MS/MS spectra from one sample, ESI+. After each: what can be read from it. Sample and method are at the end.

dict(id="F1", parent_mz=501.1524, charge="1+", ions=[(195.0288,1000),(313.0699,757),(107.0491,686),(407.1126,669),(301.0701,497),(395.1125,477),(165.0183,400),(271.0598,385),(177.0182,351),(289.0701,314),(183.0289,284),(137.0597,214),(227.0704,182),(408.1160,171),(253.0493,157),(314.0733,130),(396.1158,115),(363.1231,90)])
Likely formula C29H24O8 ([M+H]+, ion C29H25O8+). Likely class: Diarylheptanoids. Confidence 0.92. tR 285 s.
Chance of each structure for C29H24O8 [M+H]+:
gericudranin D, O=C1c2c(O)c(Cc3ccc(O)cc3)c(O)c(Cc3ccc(O)cc3)c2OC(c2ccc(O)cc2)C1O (13%)
something else (87%)
Peaks:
407.1126 C23H19O7+ (C6H6O lost)
395.1125 C22H19O7+ (C7H6O lost)
363.1231 C22H19O5+ (C7H6O3 lost)
313.0699 C17H13O6+ (C12H12O2 lost)
301.0701 C16H13O6+
289.0701 C15H13O6+
271.0598 C15H11O5+
253.0493 C15H9O4+
227.0704 C14H11O3+
195.0288 C9H7O5+
183.0289 C8H7O5+
177.0182 C9H5O4+
165.0183 C8H5O4+
137.0597 C8H9O2+
107.0491 C7H7O+

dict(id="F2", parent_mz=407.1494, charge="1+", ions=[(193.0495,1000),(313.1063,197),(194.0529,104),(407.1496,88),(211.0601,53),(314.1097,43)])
Likely formula C24H22O6 ([M+H]+, ion C24H23O6+). Confidence 0.94. tR 286 s.
Peaks:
407.1496 C24H23O6+ precursor
313.1063 C18H17O5+ (C6H6O lost)
211.0601 C10H11O5+ (C14H12O lost)
193.0495 C10H9O4+

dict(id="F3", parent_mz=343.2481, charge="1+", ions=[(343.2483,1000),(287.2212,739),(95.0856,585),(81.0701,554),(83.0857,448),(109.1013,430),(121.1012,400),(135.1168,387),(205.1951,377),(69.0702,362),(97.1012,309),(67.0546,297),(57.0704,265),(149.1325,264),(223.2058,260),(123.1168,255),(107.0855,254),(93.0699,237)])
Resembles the [M+H-H2O]+ spectrum of MG 16:1 (m/z 311.2581); the precursor differs by +O2. Ion formula C19H35O5+. Reads as two more oxygens. The link is tentative. tR 289 s.
Peaks:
343.2483 C19H35O5+ precursor
149.1325 C11H17+ (C8H18O5 lost)
135.1168 C10H15+
123.1168 C9H15+
121.1012 C9H13+
109.1013 C8H13+
107.0855 C8H11+
97.1012 C7H13+
95.0856 C7H11+
93.0699 C7H9+
83.0857 C6H11+
81.0701 C6H9+
69.0702 C5H9+
67.0546 C5H7+
57.0704 C4H9+

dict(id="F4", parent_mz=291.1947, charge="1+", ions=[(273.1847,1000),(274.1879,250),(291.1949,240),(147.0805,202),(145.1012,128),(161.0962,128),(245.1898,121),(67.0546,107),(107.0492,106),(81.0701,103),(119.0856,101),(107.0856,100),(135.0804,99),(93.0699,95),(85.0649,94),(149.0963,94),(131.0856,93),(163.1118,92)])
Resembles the [M+H-H2O]+ spectrum of Prostaglandin A1 (CCCCCC(O)C=CC1C=CC(=O)C1CCCCCCC(=O)O, m/z 319.2268); the precursor differs by -C2H4. That gives C18H27O3+. The link is tentative. tR 291 s.
Peaks:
291.1949 C18H27O3+ precursor
273.1847 C18H25O2+ (H2O lost)
245.1898 C17H25O+ (CH2O2 lost)
163.1118 C11H15O+ (C7H12O2 lost)
161.0962 C11H13O+ (C7H14O2 lost)
147.0805 C10H11O+ (C8H16O2 lost)
145.1012 C11H13+ (C7H14O3 lost)
135.0804 C9H11O+ (C9H16O2 lost)
131.0856 C10H11+ (C8H16O3 lost)
119.0856 C9H11+ (C9H16O3 lost)
107.0856 C8H11+ (C10H16O3 lost)
107.0492 C7H7O+ (C11H20O2 lost)
93.0699 C7H9+ (C11H18O3 lost)
81.0701 C6H9+
67.0546 C5H7+

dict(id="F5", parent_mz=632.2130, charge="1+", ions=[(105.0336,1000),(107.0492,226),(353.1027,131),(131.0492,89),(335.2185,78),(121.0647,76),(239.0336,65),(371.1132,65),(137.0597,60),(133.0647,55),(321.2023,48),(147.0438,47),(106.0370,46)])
Not annotated. tR 292 s.

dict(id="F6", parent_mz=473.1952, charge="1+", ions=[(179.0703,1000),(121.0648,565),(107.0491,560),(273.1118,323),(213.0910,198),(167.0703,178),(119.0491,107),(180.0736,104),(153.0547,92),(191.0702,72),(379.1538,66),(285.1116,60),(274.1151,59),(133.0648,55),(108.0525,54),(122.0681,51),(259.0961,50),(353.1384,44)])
Likely formula C29H28O6 ([M+H]+, ion C29H29O6+). Confidence 0.97. tR 292 s.
Peaks:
379.1538 C23H23O5+ (C6H6O lost)
353.1384 C21H21O5+ (C8H8O lost)
285.1116 C17H17O4+ (C12H12O2 lost)
273.1118 C16H17O4+
259.0961 C15H15O4+
213.0910 C14H13O2+
191.0702 C11H11O3+
179.0703 C10H11O3+
167.0703 C9H11O3+
153.0547 C8H9O3+
133.0648 C9H9O+
121.0648 C8H9O+
119.0491 C8H7O+
107.0491 C7H7O+

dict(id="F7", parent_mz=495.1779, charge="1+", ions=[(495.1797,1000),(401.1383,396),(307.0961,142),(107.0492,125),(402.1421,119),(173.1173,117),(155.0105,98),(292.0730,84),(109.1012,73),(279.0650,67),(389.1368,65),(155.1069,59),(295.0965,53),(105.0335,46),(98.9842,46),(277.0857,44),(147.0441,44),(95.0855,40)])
Likely formula C29H28O6 ([M+Na]+, ion C29H28NaO6+). Another ion of the same compound would help confirm this. Confidence 0.90. tR 292 s.
Peaks:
495.1797 C29H28NaO6+ precursor
295.0965 C18H15O4+
292.0730 C18H12O4+•
279.0650 C17H11O4+
277.0857 C18H13O3+
173.1173 C9H17O3+
155.1069 C9H15O2+
109.1012 C8H13+
107.0492 C7H7O+
105.0335 C7H5O+
95.0855 C7H11+

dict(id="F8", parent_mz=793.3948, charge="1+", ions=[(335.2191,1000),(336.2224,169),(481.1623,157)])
Unassigned. tR 295 s.

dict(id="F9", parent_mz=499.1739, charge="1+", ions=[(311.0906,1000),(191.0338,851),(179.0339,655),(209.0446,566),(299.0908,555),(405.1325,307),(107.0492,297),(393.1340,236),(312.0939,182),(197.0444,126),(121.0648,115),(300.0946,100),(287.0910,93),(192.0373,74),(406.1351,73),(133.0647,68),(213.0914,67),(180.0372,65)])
Likely formula C30H26O7 ([M+H]+, ion C30H27O7+). Likely class: Diarylheptanoids. Confidence 0.99. tR 298 s.
Peaks:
405.1325 C24H21O6+ (C6H6O lost)
393.1340 C23H21O6+ (C7H6O lost)
311.0906 C18H15O5+ (C12H12O2 lost)
299.0908 C17H15O5+
287.0910 C16H15O5+
213.0914 C14H13O2+
209.0446 C10H9O5+
197.0444 C9H9O5+
191.0338 C10H7O4+
179.0339 C9H7O4+
133.0647 C9H9O+
121.0648 C8H9O+
107.0492 C7H7O+

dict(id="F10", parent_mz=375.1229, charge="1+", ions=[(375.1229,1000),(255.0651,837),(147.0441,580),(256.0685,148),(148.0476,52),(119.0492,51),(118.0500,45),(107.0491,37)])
Likely formula C23H18O5 ([M+H]+, ion C23H19O5+). Confidence 0.91. tR 299 s.
Chance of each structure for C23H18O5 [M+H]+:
O=C1CC(c2ccc(O)cc2)Oc2c(C=Cc3ccccc3)c(O)cc(O)c21 (14%)
O=C1CC(c2ccc(O)cc2)Oc2cc(O)c(C=Cc3ccccc3)c(O)c21 (11%)
something else (75%)
Peaks:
375.1229 C23H19O5+ precursor
255.0651 C15H11O4+ (C8H8O lost)
119.0492 C8H7O+
107.0491 C7H7O+

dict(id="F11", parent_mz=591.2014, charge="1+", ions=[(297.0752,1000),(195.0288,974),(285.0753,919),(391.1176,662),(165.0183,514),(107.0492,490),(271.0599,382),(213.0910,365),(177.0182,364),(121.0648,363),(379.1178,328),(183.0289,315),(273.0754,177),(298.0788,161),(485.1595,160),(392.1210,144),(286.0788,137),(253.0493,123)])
Likely formula C36H30O8 ([M+H]+, ion C36H31O8+). Likely class: Diarylheptanoids. Confidence 0.95. tR 300 s.
Peaks:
485.1595 C29H25O7+ (C7H6O lost)
391.1176 C23H19O6+
379.1178 C22H19O6+
297.0752 C17H13O5+
285.0753 C16H13O5+
273.0754 C15H13O5+
271.0599 C15H11O5+
253.0493 C15H9O4+
213.0910 C14H13O2+
195.0288 C9H7O5+
183.0289 C8H7O5+
177.0182 C9H5O4+
165.0183 C8H5O4+
121.0648 C8H9O+
107.0492 C7H7O+

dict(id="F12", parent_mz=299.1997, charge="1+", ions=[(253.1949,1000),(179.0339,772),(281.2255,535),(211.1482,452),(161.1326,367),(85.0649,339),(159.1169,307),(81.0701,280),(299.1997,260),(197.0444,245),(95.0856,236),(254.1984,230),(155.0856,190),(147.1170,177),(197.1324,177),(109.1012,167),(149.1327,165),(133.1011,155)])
The ion is C20H27O2+. Confidence 0.97. tR 303 s.
Peaks:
299.1997 C20H27O2+ precursor
253.1949 C19H25+ (CH2O2 lost)
211.1482 C16H19+ (C4H8O2 lost)
197.1324 C15H17+ (C5H10O2 lost)
161.1326 C12H17+ (C8H10O2 lost)
159.1169 C12H15+ (C8H12O2 lost)
155.0856 C12H11+ (C8H16O2 lost)
149.1327 C11H17+ (C9H10O2 lost)
147.1170 C11H15+ (C9H12O2 lost)
133.1011 C10H13+ (C10H14O2 lost)
109.1012 C8H13+ (C12H14O2 lost)
95.0856 C7H11+
85.0649 C5H9O+
81.0701 C6H9+

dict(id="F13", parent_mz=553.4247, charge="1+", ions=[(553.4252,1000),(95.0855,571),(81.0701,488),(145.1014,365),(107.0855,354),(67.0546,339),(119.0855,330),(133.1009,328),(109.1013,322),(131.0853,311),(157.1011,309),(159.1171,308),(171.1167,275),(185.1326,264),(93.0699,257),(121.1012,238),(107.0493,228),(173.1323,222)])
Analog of Panaxatriol (CC1(C)CCCC(C)(C2CCC3(C)C2C(O)CC2C4(C)CCC(O)C(C)(C)C4C(O)CC23C)O1); mass difference +76.0313, +C6H4. So [M+H]+ of C36H56O4. The link is tentative. tR 304 s.
Peaks:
553.4252 C36H57O4+ precursor
185.1326 C14H17+
173.1323 C13H17+
171.1167 C13H15+
159.1171 C12H15+
157.1011 C12H13+
145.1014 C11H13+
133.1009 C10H13+
131.0853 C10H11+
121.1012 C9H13+
119.0855 C9H11+
109.1013 C8H13+
107.0855 C8H11+
95.0855 C7H11+
93.0699 C7H9+
81.0701 C6H9+
67.0546 C5H7+

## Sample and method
Sample origin: Mus musculus
Mass spectrometer: Q Exactive
Preparation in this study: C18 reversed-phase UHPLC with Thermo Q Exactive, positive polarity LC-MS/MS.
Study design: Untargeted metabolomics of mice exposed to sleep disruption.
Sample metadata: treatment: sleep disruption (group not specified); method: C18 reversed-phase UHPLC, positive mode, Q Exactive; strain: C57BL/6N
Dataset: ONR MouseStudy
MassIVE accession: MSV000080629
